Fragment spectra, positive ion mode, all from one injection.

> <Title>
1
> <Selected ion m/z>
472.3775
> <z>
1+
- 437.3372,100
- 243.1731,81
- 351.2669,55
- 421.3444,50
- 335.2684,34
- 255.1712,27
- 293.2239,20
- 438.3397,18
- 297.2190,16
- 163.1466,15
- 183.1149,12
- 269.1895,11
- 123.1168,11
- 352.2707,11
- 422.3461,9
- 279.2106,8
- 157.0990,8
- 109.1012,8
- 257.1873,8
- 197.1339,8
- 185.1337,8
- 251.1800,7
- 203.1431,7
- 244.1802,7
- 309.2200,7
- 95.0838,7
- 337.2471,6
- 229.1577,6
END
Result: Likely formula C30H46O3 ([M+NH4]+, ion C30H50NO3+). Retention time: 744 s.
Annotated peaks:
  109.1012 = C8H13+
  123.1168 = C9H15+
  163.1466 = C12H19+
  183.1149 = C14H15+
  229.1577 = C16H21O+
  243.1731 = C17H23O+
  257.1873 = C18H25O+
  297.2190 = C21H29O+
  437.3372 = C30H45O2+ (H2O + NH3 lost)

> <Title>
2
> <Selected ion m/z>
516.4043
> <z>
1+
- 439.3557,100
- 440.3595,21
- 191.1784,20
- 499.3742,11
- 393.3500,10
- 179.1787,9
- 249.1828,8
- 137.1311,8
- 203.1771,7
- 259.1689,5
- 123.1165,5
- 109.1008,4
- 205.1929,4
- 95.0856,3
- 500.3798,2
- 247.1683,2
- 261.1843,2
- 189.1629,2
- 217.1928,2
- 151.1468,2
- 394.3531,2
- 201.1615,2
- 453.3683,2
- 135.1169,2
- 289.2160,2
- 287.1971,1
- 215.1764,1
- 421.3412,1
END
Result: Likely formula C32H50O4 ([M+NH4]+, ion C32H54NO4+). Retention time: 753 s.
Annotated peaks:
  123.1165 = C9H15+
  137.1311 = C10H17+
  179.1787 = C13H23+
  191.1784 = C14H23+
  203.1771 = C15H23+
  249.1828 = C16H25O2+
  393.3500 = C29H45+
  439.3557 = C30H47O2+ (C2H7NO2 lost)
  499.3742 = C32H51O4+ (NH3 lost)

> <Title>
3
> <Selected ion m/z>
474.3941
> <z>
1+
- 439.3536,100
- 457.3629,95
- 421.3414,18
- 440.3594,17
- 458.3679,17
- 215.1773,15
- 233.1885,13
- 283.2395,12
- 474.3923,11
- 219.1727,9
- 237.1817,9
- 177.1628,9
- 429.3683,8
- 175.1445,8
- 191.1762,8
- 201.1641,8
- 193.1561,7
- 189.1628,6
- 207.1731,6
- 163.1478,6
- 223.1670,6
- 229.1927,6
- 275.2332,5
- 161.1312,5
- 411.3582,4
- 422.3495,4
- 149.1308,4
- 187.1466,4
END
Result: Likely formula C30H48O3 ([M+NH4]+, ion C30H52NO3+). Retention time: 726 s.
Annotated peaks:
  149.1308 = C11H17+
  163.1478 = C12H19+
  177.1628 = C13H21+
  187.1466 = C14H19+
  189.1628 = C14H21+
  207.1731 = C14H23O+
  215.1773 = C16H23+
  219.1727 = C15H23O+
  223.1670 = C14H23O2+
  229.1927 = C17H25+
  233.1885 = C16H25O+
  283.2395 = C21H31+
  411.3582 = C29H47O+ (CH5NO2 lost)
  429.3683 = C29H49O2+ (CH3NO lost)
  439.3536 = C30H47O2+ (H2O + NH3 lost)
  457.3629 = C30H49O3+ (NH3 lost)
  474.3923 = C30H52NO3+ (precursor)

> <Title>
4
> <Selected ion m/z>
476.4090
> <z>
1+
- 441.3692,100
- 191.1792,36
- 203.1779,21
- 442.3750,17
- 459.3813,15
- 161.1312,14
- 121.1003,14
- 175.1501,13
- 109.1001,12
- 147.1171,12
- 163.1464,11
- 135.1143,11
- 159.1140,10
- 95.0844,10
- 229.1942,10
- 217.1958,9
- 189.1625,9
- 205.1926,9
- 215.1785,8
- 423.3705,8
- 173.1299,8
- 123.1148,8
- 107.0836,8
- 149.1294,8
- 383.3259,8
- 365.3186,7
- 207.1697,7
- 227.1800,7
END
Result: Likely formula C30H50O3 ([M+NH4]+, ion C30H54NO3+). Retention time: 736 s.
Annotated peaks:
  95.0844 = C7H11+
  109.1001 = C8H13+
  163.1464 = C12H19+
  189.1625 = C14H21+
  203.1779 = C15H23+
  215.1785 = C16H23+
  229.1942 = C17H25+
  365.3186 = C27H41+
  441.3692 = C30H49O2+ (H2O + NH3 lost)
  459.3813 = C30H51O3+ (NH3 lost)

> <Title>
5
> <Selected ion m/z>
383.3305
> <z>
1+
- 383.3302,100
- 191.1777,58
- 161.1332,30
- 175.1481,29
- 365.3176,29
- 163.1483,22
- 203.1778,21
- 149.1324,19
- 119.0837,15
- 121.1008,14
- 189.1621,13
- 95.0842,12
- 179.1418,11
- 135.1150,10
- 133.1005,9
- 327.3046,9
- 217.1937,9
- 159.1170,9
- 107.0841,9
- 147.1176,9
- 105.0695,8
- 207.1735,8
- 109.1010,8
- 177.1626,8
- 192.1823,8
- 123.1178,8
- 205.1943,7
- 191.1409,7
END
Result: Ion formula C27H43O+; adduct and structure open. Retention time: 759 s.
Annotated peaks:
  95.0842 = C7H11+
  105.0695 = C8H9+
  107.0841 = C8H11+
  109.1010 = C8H13+
  133.1005 = C10H13+
  135.1150 = C10H15+
  149.1324 = C11H17+
  177.1626 = C13H21+
  179.1418 = C12H19O+
  189.1621 = C14H21+
  191.1409 = C13H19O+
  191.1777 = C14H23+
  203.1778 = C15H23+
  205.1943 = C15H25+
  207.1735 = C14H23O+
  217.1937 = C16H25+
  365.3176 = C27H41+ (H2O lost)
  383.3302 = C27H43O+ (precursor)

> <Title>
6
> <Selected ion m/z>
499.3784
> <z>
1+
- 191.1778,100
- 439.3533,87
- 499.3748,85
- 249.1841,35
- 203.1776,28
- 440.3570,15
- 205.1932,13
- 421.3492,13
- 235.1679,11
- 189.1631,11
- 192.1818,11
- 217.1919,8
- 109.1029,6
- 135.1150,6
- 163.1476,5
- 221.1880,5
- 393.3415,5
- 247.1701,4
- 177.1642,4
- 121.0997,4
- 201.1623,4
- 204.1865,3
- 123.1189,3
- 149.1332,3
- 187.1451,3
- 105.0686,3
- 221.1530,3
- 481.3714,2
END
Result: Best ion formula, uncertain: C32H51O4+. This ion alone may not settle the call. Retention time: 754 s.
Annotated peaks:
  135.1150 = C10H15+
  163.1476 = C12H19+
  189.1631 = C14H21+
  191.1778 = C14H23+
  203.1776 = C15H23+
  205.1932 = C15H25+
  221.1880 = C15H25O+
  235.1679 = C15H23O2+
  249.1841 = C16H25O2+
  439.3533 = C30H47O2+ (C2H4O2 lost)
  499.3748 = C32H51O4+ (precursor)

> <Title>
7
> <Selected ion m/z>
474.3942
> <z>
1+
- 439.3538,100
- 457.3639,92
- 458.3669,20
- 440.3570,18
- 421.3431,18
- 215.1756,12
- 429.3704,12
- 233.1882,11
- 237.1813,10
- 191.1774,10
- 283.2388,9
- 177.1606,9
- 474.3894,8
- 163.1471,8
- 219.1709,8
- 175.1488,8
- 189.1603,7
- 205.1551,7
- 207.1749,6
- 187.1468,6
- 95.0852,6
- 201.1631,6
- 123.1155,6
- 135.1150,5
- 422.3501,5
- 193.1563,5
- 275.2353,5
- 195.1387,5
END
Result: Likely formula C30H48O3 ([M+NH4]+, ion C30H52NO3+). Retention time: 727 s.
Annotated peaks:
  95.0852 = C7H11+
  123.1155 = C9H15+
  135.1150 = C10H15+
  163.1471 = C12H19+
  187.1468 = C14H19+
  191.1774 = C14H23+
  201.1631 = C15H21+
  233.1882 = C16H25O+
  275.2353 = C19H31O+
  421.3431 = C30H45O+ (2 H2O + NH3 lost)
  429.3704 = C29H49O2+ (CH3NO lost)
  439.3538 = C30H47O2+ (H2O + NH3 lost)
  457.3639 = C30H49O3+ (NH3 lost)
  474.3894 = C30H52NO3+ (precursor)

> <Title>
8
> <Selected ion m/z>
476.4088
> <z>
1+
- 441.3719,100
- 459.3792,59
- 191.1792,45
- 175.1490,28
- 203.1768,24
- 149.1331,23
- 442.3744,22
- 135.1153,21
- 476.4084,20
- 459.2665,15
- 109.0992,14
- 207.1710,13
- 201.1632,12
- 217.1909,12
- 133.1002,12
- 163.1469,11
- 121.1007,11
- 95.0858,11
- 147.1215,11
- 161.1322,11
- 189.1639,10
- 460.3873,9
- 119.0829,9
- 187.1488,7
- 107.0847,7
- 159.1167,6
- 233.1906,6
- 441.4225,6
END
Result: Ion formula C30H54NO3+; adduct and structure open. This ion alone may not settle the call. Retention time: 766 s.
Annotated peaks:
  95.0858 = C7H11+
  107.0847 = C8H11+
  133.1002 = C10H13+
  135.1153 = C10H15+
  159.1167 = C12H15+
  163.1469 = C12H19+
  201.1632 = C15H21+
  441.3719 = C30H49O2+ (H2O + NH3 lost)
  459.3792 = C30H51O3+ (NH3 lost)
  476.4084 = C30H54NO3+ (precursor)

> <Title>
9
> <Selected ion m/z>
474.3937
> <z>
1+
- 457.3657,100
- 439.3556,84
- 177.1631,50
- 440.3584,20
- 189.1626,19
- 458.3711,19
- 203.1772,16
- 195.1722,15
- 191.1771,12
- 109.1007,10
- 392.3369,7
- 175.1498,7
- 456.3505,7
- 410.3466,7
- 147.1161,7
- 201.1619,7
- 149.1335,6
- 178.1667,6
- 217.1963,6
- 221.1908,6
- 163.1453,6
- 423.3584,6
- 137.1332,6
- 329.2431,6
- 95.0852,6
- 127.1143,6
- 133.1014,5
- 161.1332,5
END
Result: Ion formula C30H52NO3+; adduct and structure open. Retention time: 769 s.
Annotated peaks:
  95.0852 = C7H11+
  109.1007 = C8H13+
  147.1161 = C11H15+
  177.1631 = C13H21+
  189.1626 = C14H21+
  195.1722 = C13H23O+
  201.1619 = C15H21+
  203.1772 = C15H23+
  439.3556 = C30H47O2+ (H2O + NH3 lost)
  457.3657 = C30H49O3+ (NH3 lost)

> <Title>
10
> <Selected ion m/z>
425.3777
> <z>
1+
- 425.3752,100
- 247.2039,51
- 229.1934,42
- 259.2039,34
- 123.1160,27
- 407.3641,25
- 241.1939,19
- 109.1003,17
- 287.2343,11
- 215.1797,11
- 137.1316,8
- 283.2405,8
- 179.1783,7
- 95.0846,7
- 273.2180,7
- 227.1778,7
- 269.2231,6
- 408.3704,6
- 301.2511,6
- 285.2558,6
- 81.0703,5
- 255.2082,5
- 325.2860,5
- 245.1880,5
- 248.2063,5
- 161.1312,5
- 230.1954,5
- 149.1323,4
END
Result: Ion formula C30H49O+; adduct and structure open. Retention time: 742 s.
Annotated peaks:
  81.0703 = C6H9+
  95.0846 = C7H11+
  109.1003 = C8H13+
  123.1160 = C9H15+
  137.1316 = C10H17+
  149.1323 = C11H17+
  179.1783 = C13H23+
  227.1778 = C17H23+
  229.1934 = C17H25+
  241.1939 = C18H25+
  245.1880 = C17H25O+
  247.2039 = C17H27O+
  255.2082 = C19H27+
  259.2039 = C18H27O+
  283.2405 = C21H31+
  285.2558 = C21H33+
  287.2343 = C20H31O+
  301.2511 = C21H33O+
  325.2860 = C24H37+
  407.3641 = C30H47+ (H2O lost)
  425.3752 = C30H49O+ (precursor)

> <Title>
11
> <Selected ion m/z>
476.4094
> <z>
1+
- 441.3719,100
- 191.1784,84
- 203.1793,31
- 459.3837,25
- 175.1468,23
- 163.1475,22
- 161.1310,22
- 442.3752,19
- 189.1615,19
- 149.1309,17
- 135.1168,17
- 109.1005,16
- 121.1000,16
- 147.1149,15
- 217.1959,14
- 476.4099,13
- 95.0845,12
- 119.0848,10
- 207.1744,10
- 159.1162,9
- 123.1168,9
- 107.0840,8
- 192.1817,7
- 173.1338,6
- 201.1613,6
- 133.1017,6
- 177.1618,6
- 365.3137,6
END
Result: Likely formula C30H50O3 ([M+NH4]+, ion C30H54NO3+). Retention time: 751 s.
Annotated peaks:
  95.0845 = C7H11+
  107.0840 = C8H11+
  109.1005 = C8H13+
  119.0848 = C9H11+
  123.1168 = C9H15+
  135.1168 = C10H15+
  147.1149 = C11H15+
  149.1309 = C11H17+
  159.1162 = C12H15+
  163.1475 = C12H19+
  175.1468 = C13H19+
  177.1618 = C13H21+
  191.1784 = C14H23+
  441.3719 = C30H49O2+ (H2O + NH3 lost)
  476.4099 = C30H54NO3+ (precursor)

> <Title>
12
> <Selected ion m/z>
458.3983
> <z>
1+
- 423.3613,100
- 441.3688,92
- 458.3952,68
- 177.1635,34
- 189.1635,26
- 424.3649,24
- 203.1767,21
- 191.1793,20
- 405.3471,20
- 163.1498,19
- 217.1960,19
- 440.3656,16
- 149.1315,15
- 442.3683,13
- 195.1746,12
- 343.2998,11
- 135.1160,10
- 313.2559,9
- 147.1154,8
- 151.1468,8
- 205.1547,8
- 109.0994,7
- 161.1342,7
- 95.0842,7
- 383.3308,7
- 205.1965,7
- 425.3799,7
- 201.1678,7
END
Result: Likely formula C30H48O2 ([M+NH4]+, ion C30H52NO2+). Retention time: 760 s.
Annotated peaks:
  95.0842 = C7H11+
  135.1160 = C10H15+
  147.1154 = C11H15+
  149.1315 = C11H17+
  151.1468 = C11H19+
  177.1635 = C13H21+
  189.1635 = C14H21+
  423.3613 = C30H47O+ (H2O + NH3 lost)
  441.3688 = C30H49O2+ (NH3 lost)
  458.3952 = C30H52NO2+ (precursor)

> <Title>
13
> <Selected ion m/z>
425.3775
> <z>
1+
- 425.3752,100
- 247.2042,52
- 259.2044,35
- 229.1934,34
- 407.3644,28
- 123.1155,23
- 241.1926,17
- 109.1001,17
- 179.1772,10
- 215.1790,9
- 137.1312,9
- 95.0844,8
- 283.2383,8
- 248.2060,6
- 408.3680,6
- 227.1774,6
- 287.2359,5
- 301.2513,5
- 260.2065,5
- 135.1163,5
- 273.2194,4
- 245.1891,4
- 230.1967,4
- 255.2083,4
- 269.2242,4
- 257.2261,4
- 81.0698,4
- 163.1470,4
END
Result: Ion formula C30H49O+; adduct and structure open. Retention time: 741 s.
Annotated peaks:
  81.0698 = C6H9+
  95.0844 = C7H11+
  109.1001 = C8H13+
  123.1155 = C9H15+
  135.1163 = C10H15+
  137.1312 = C10H17+
  163.1470 = C12H19+
  215.1790 = C16H23+
  227.1774 = C17H23+
  229.1934 = C17H25+
  241.1926 = C18H25+
  245.1891 = C17H25O+
  247.2042 = C17H27O+
  255.2083 = C19H27+
  259.2044 = C18H27O+
  269.2242 = C20H29+
  273.2194 = C19H29O+
  287.2359 = C20H31O+
  301.2513 = C21H33O+
  407.3644 = C30H47+ (H2O lost)
  425.3752 = C30H49O+ (precursor)

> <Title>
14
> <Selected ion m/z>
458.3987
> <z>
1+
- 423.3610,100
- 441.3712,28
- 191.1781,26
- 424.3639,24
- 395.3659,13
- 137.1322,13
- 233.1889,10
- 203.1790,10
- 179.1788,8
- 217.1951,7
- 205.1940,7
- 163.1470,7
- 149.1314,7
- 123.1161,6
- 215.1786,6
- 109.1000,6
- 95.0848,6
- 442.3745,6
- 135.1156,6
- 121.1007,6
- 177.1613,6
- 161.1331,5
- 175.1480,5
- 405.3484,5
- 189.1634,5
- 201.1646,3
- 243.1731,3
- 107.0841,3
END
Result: Likely formula C30H48O2 ([M+NH4]+, ion C30H52NO2+). Retention time: 768 s.
Annotated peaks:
  95.0848 = C7H11+
  109.1000 = C8H13+
  123.1161 = C9H15+
  135.1156 = C10H15+
  137.1322 = C10H17+
  149.1314 = C11H17+
  163.1470 = C12H19+
  179.1788 = C13H23+
  189.1634 = C14H21+
  191.1781 = C14H23+
  203.1790 = C15H23+
  205.1940 = C15H25+
  215.1786 = C16H23+
  233.1889 = C16H25O+
  395.3659 = C29H47+ (CH5NO2 lost)
  405.3484 = C30H45+ (2 H2O + NH3 lost)
  423.3610 = C30H47O+ (H2O + NH3 lost)
  441.3712 = C30H49O2+ (NH3 lost)

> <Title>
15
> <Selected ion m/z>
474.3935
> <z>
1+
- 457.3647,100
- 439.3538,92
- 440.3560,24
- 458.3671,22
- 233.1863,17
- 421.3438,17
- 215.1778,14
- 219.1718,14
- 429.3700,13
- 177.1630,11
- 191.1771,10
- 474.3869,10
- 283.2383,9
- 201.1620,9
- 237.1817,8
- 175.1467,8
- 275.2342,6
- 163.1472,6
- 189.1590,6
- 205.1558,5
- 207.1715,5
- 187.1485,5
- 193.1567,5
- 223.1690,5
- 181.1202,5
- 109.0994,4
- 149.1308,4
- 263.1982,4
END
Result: Likely formula C30H48O3 ([M+NH4]+, ion C30H52NO3+). Retention time: 724 s.
Annotated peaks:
  149.1308 = C11H17+
  163.1472 = C12H19+
  175.1467 = C13H19+
  177.1630 = C13H21+
  181.1202 = C11H17O2+
  193.1567 = C13H21O+
  201.1620 = C15H21+
  215.1778 = C16H23+
  263.1982 = C17H27O2+
  275.2342 = C19H31O+
  421.3438 = C30H45O+ (2 H2O + NH3 lost)
  429.3700 = C29H49O2+ (CH3NO lost)
  439.3538 = C30H47O2+ (H2O + NH3 lost)
  457.3647 = C30H49O3+ (NH3 lost)
  474.3869 = C30H52NO3+ (precursor)

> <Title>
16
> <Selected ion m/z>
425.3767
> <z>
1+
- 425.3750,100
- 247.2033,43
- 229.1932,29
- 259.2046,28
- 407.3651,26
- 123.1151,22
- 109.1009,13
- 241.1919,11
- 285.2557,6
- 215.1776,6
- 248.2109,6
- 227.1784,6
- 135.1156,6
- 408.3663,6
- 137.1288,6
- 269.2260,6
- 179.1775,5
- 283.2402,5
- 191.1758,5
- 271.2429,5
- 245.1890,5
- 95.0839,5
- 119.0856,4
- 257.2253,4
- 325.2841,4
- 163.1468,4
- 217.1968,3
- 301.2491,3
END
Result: Ion formula C30H49O+; adduct and structure open. Retention time: 739 s.
Annotated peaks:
  95.0839 = C7H11+
  109.1009 = C8H13+
  119.0856 = C9H11+
  123.1151 = C9H15+
  135.1156 = C10H15+
  163.1468 = C12H19+
  179.1775 = C13H23+
  215.1776 = C16H23+
  227.1784 = C17H23+
  229.1932 = C17H25+
  245.1890 = C17H25O+
  247.2033 = C17H27O+
  248.2109 = C17H28O+•
  257.2253 = C19H29+
  259.2046 = C18H27O+
  283.2402 = C21H31+
  285.2557 = C21H33+
  407.3651 = C30H47+ (H2O lost)
  425.3750 = C30H49O+ (precursor)

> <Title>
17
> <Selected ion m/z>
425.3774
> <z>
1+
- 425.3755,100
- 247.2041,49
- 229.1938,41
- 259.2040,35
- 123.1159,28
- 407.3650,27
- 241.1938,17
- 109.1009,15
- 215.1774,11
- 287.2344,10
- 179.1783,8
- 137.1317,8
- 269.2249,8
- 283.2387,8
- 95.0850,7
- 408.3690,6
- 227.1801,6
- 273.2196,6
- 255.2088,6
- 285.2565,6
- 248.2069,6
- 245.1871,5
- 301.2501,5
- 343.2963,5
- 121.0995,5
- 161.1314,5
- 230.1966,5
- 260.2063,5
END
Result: Ion formula C30H49O+; adduct and structure open. Retention time: 742 s.
Annotated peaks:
  95.0850 = C7H11+
  109.1009 = C8H13+
  123.1159 = C9H15+
  137.1317 = C10H17+
  179.1783 = C13H23+
  215.1774 = C16H23+
  229.1938 = C17H25+
  241.1938 = C18H25+
  247.2041 = C17H27O+
  255.2088 = C19H27+
  259.2040 = C18H27O+
  269.2249 = C20H29+
  273.2196 = C19H29O+
  285.2565 = C21H33+
  287.2344 = C20H31O+
  301.2501 = C21H33O+
  343.2963 = C24H39O+ (C6H10 lost)
  407.3650 = C30H47+ (H2O lost)
  425.3755 = C30H49O+ (precursor)

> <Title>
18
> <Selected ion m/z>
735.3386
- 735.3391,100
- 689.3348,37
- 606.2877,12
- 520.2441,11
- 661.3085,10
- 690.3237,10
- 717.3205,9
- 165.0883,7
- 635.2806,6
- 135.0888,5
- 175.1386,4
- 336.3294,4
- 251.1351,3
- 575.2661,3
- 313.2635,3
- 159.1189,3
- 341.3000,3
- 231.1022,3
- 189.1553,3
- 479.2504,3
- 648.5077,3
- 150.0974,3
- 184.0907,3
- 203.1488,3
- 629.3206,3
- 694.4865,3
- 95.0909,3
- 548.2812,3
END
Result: No annotation. Retention time: 770 s.

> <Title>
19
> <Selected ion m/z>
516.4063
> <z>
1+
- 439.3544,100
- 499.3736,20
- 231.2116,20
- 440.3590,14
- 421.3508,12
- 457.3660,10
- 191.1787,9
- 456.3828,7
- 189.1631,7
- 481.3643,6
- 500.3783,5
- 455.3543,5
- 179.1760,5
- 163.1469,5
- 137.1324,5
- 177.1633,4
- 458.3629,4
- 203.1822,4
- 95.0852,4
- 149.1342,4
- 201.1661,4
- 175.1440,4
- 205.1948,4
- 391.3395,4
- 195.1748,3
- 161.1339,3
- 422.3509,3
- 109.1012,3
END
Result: Likely formula C32H50O4 ([M+NH4]+, ion C32H54NO4+). Retention time: 770 s.
Annotated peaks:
  137.1324 = C10H17+
  163.1469 = C12H19+
  177.1633 = C13H21+
  189.1631 = C14H21+
  191.1787 = C14H23+
  421.3508 = C26H47NO3+•
  439.3544 = C30H47O2+ (C2H7NO2 lost)
  457.3660 = C30H49O3+ (C2H5NO lost)
  481.3643 = C32H49O3+ (H2O + NH3 lost)
  499.3736 = C32H51O4+ (NH3 lost)

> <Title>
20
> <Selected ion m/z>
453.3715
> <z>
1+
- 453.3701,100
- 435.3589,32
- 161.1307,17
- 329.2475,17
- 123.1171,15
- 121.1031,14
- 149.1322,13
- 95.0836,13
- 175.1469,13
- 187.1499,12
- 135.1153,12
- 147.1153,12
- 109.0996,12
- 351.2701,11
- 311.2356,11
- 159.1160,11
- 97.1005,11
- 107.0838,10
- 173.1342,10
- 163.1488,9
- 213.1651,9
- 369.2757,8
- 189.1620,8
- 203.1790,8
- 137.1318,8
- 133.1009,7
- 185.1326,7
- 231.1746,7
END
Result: Ion formula C31H49O2+; adduct and structure open. Retention time: 755 s.
Annotated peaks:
  97.1005 = C7H13+
  109.0996 = C8H13+
  133.1009 = C10H13+
  135.1153 = C10H15+
  137.1318 = C10H17+
  147.1153 = C11H15+
  149.1322 = C11H17+
  159.1160 = C12H15+
  175.1469 = C13H19+
  189.1620 = C14H21+
  203.1790 = C15H23+
  311.2356 = C22H31O+
  369.2757 = C25H37O2+ (C6H12 lost)
  435.3589 = C31H47O+ (H2O lost)
  453.3701 = C31H49O2+ (precursor)

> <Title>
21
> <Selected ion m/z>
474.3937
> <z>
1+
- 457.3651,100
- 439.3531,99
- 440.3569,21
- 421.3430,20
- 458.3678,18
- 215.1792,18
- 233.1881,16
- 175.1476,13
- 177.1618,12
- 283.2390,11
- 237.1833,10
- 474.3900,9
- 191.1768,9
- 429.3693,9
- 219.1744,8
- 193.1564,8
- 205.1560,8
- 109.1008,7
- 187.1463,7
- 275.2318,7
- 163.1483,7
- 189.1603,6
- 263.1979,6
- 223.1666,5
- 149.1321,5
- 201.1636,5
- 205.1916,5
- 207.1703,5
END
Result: Likely formula C30H48O3 ([M+NH4]+, ion C30H52NO3+). Retention time: 725 s.
Annotated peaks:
  109.1008 = C8H13+
  149.1321 = C11H17+
  175.1476 = C13H19+
  177.1618 = C13H21+
  187.1463 = C14H19+
  233.1881 = C16H25O+
  237.1833 = C15H25O2+
  263.1979 = C17H27O2+
  283.2390 = C21H31+
  421.3430 = C30H45O+ (2 H2O + NH3 lost)
  429.3693 = C29H49O2+ (CH3NO lost)
  439.3531 = C30H47O2+ (H2O + NH3 lost)
  457.3651 = C30H49O3+ (NH3 lost)
  474.3900 = C30H52NO3+ (precursor)

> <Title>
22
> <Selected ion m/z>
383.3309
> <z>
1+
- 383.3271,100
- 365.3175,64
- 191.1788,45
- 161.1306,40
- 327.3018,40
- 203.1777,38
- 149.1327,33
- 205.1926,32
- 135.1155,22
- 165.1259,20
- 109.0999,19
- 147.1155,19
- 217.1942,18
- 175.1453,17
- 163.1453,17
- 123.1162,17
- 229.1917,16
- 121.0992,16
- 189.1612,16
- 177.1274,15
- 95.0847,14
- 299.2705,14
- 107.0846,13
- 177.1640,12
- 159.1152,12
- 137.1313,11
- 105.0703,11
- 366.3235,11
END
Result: Ion formula C27H43O+; adduct and structure open. Retention time: 744 s.
Annotated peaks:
  95.0847 = C7H11+
  107.0846 = C8H11+
  109.0999 = C8H13+
  123.1162 = C9H15+
  135.1155 = C10H15+
  137.1313 = C10H17+
  147.1155 = C11H15+
  159.1152 = C12H15+
  165.1259 = C11H17O+
  191.1788 = C14H23+
  203.1777 = C15H23+
  217.1942 = C16H25+
  299.2705 = C22H35+ (C5H8O lost)
  327.3018 = C24H39+ (C3H4O lost)
  365.3175 = C27H41+ (H2O lost)
  383.3271 = C27H43O+ (precursor)

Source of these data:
Source: Euphorbia acanthothamnos
Instrument: maXis
Preparation in this study: Frozen whole plants ground, extracted with ethyl acetate then acetonitrile under sonication, redissolved at 10 mg/ml in methanol/acetonitrile 3:7 with ammonium formate; qTOF maXis II, ESI positive, reverse phase C18.
This injection: material: whole plant, pooled specimens; extract: ethyl acetate then acetonitrile; method: LC-MS/MS reverse phase C18, ESI positive, qTOF maXis II; setting: botanical garden greenhouse
Data set: Metabolomic profiles of 43 Euphorbia species
